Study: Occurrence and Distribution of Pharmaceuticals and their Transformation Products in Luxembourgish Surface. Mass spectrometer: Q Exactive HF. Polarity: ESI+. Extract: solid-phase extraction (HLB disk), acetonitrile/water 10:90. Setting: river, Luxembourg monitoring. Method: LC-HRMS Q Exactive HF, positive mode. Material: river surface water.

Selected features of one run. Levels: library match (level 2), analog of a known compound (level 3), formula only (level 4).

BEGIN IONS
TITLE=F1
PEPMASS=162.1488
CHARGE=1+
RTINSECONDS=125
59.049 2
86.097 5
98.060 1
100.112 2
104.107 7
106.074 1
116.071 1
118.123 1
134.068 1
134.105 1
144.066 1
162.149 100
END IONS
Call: The ion is C8H20NO2+. (p = 1.00).
Assigned peaks: 59.049 = C3H7O+; 86.097 = C5H12N+ loss of C3H8O2; 100.112 = C6H14N+ loss of C2H6O2; 104.107 = C5H14NO+ loss of C3H6O; 118.123 = C6H16NO+ loss of C2H4O; 162.149 = precursor

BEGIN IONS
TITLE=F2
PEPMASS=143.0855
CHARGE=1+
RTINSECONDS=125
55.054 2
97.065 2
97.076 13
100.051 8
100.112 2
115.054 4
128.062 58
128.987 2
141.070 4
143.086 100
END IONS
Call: The ion is C11H11+. (p = 1.00).
Assigned peaks: 115.054 = C9H7+ loss of C2H4; 128.062 = C10H8+•; 143.086 = precursor

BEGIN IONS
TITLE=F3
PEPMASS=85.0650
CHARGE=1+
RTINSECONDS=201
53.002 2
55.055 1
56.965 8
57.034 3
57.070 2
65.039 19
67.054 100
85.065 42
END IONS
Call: Ion C5H9O+, likely [M+H]+ of C5H8O; structure open. (p = 0.98).
Candidates for C5H8O [M+H]+, with the chance of each: Cyclopentanone, O=C1CCCC1, p=0.33; not listed, p=0.67
Assigned peaks: 67.054 = C5H7+ loss of H2O; 85.065 = precursor

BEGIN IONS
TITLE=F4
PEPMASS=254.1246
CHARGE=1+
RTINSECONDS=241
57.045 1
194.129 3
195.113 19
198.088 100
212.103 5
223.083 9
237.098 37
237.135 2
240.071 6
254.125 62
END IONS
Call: Ion C10H16N5O3+, likely [M+H]+ of C10H15N5O3; structure open. (p = 0.88).
Assigned peaks: 198.088 = C8H12N3O3+ loss of C2H4N2; 212.103 = C9H14N3O3+ loss of CH2N2; 223.083 = C9H11N4O3+ loss of CH5N; 237.098 = C10H13N4O3+ loss of NH3; 254.125 = precursor

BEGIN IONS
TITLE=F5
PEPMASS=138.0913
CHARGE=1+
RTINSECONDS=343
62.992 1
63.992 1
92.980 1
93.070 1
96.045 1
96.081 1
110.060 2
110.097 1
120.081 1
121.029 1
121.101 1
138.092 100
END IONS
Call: The ion is C8H12NO+. (p = 0.95).
Candidates for C8H11NO [M+H]+, with the chance of each: 2-oxo-1-propylcyclobutane-1-carbonitrile, CCCC1(C#N)CCC1=O, p=0.12; 4-ethenyl-5-[(Z)-prop-1-enyl]-4,5-dihydro-1,3-oxazole, C=CC1N=COC1C=CC, p=0.05; 2-azaspiro[4.4]non-3-en-1-one, O=C1NC=CC12CCCC2, p=0.04; not listed, p=0.79
Assigned peaks: 93.070 = C7H9+ loss of CH3NO; 96.045 = C5H6NO+ loss of C3H6; 96.081 = C6H10N+ loss of C2H2O; 110.060 = C6H8NO+ loss of C2H4; 110.097 = C7H12N+ loss of CO; 120.081 = C8H10N+ loss of H2O; 138.092 = precursor

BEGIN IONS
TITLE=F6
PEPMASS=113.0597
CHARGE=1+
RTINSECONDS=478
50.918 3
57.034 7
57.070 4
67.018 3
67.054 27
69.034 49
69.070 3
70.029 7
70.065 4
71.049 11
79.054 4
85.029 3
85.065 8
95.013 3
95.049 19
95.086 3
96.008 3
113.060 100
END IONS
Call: The ion is C6H9O2+. (p = 1.00).
Candidates for C6H10O3 [M+H-H2O]+, with the chance of each: (Hydroxyethyl)methacrylate, C=C(C)C(=O)OCCO, p=0.14; not listed, p=0.86
Assigned peaks: 57.034 = C3H5O+ loss of C3H4O; 57.070 = C4H9+ loss of C2O2; 67.018 = C4H3O+ loss of C2H6O; 67.054 = C5H7+ loss of CH2O2; 69.034 = C4H5O+ loss of C2H4O; 69.070 = C5H9+ loss of CO2; 71.049 = C4H7O+ loss of C2H2O; 85.029 = C4H5O2+ loss of C2H4; 85.065 = C5H9O+ loss of CO; 95.049 = C6H7O+ loss of H2O; 113.060 = precursor

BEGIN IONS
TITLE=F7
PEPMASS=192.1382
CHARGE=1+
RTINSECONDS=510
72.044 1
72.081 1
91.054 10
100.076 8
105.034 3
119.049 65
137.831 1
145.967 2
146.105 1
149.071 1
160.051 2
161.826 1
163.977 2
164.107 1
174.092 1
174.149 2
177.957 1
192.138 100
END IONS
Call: [M+H]+ of C12H17NO: DEET, CCN(CC)C(=O)c1cccc(C)c1, or an isomer much like it. (p = 0.91).
Candidates for C12H17NO [M+H]+, with the chance of each: DEET, CCN(CC)C(=O)c1cccc(C)c1, p=0.45; not listed, p=0.55
Assigned peaks: 91.054 = C7H7+; 100.076 = C5H10NO+ loss of C7H8; 105.034 = C7H5O+ loss of C5H13N; 119.049 = C8H7O+ loss of C4H11N; 192.138 = precursor

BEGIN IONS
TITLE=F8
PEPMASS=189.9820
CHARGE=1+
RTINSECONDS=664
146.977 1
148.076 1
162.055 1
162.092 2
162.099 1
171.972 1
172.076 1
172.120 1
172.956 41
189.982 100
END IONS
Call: The ion is C7H6Cl2NO+. (p = 1.00).
Assigned peaks: 172.956 = C7H3Cl2O+ loss of NH3; 189.982 = precursor

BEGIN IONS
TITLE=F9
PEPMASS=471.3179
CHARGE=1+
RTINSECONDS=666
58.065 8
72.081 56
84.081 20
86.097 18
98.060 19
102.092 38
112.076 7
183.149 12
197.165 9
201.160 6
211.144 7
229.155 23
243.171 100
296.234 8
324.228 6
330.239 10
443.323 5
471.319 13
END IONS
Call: Ion C23H43N4O6+, likely [M+H]+ of C23H42N4O6; structure open. (p = 0.97).
Assigned peaks: 58.065 = C3H8N+; 72.081 = C4H10N+; 84.081 = C5H10N+; 86.097 = C5H12N+; 98.060 = C5H8NO+; 102.092 = C5H12NO+; 112.076 = C6H10NO+; 183.149 = C10H19N2O+; 197.165 = C11H21N2O+; 201.160 = C10H21N2O2+; 211.144 = C11H19N2O2+; 229.155 = C11H21N2O3+; 243.171 = C12H23N2O3+; 296.234 = C16H30N3O2+; 324.228 = C17H30N3O3+; 330.239 = C16H32N3O4+; 443.323 = C22H43N4O5+ loss of CO; 471.319 = precursor

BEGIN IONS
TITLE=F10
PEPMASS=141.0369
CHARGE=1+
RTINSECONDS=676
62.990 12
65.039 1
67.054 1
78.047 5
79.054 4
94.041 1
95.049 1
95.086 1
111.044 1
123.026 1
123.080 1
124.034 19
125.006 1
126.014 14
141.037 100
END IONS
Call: The ion is C7H9OS+. (p = 1.00).
Assigned peaks: 62.990 = CH3OS+ loss of C6H6; 78.047 = C6H6+•; 79.054 = C6H7+ loss of CH2OS; 95.049 = C6H7O+ loss of CH2S; 124.034 = C7H8S+•; 125.006 = C6H5OS+ loss of CH4; 126.014 = C6H6OS+•; 141.037 = precursor

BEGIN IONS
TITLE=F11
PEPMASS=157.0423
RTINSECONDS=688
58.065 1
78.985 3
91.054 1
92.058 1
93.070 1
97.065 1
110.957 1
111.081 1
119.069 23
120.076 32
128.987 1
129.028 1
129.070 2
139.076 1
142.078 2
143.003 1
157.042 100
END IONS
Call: Unassigned.

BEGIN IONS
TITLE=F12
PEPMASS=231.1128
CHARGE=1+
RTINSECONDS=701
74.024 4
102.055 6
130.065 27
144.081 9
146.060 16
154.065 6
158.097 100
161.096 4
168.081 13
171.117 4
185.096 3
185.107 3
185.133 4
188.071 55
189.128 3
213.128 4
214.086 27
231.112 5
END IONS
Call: [M+H]+ of Tetrahydroharman-3-carboxylic acid (C13H14N2O2); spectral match. CC1NC(C(=O)O)Cc2c1[nH]c1ccccc21 No standard was run, so an isomer is possible.
Assigned peaks: 74.024 = C2H4NO2+; 102.055 = C4H8NO2+; 130.065 = C9H8N+ indolylmethyl (quinolinium); 144.081 = C10H10N+ loss of C3H5NO2; 146.060 = C9H8NO+ loss of C4H7NO; 154.065 = C11H8N+ loss of C2H7NO2; 158.097 = C11H12N+ loss of C2H3NO2; 168.081 = C12H10N+ loss of CH5NO2; 185.107 = C12H13N2+ loss of CH2O2; 188.071 = C11H10NO2+ loss of C2H5N; 214.086 = C13H12NO2+ loss of NH3; 231.112 = precursor
